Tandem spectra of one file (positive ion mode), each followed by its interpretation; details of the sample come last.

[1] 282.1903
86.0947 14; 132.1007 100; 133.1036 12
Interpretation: Peaks explained: 132.1007 C6H14NO2+, 86.0947 C5H12N+. Ion C12H28NO6+, likely [M+H]+ of C12H27NO6; structure open. (p = 0.96). RT 31 s.
Possible structures for C12H27NO6 [M+H]+ (probability): OCCOCCOCCOCCN(CCO)CCO, p=0.12; OCCOCCNCCOCCOCCOCCO, p=0.06; something else, p=0.82

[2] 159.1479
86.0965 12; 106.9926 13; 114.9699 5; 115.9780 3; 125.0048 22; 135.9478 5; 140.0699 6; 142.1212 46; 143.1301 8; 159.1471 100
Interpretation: Fragments: 142.1212 C8H16NO+, 86.0965 C5H12N+. Ion C8H19N2O+, likely [M+H]+ of C8H18N2O; structure open. (p = 0.95). RT 33 s.
Possible structures for C8H18N2O [M+H]+ (probability): C3:0 Cadaverine, CCC(=O)NCCCCCN, p=0.20; something else, p=0.80

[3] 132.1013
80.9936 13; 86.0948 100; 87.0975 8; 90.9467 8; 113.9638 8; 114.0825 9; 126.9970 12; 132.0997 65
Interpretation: Composition C6H14NO2+; not identified further. Class: Carboxylic acids and derivatives. Possibly formed in the source. (p = 1.00). RT 138 s.

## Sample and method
Species: Homo sapiens
Mass spectrometer: maXis impact HD
Study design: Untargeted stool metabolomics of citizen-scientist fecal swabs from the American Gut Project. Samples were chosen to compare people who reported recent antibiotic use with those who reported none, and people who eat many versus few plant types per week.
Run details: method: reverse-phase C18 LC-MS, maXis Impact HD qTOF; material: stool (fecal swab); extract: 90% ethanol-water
Study: American Gut Phase 1 - Metabolomics
Repository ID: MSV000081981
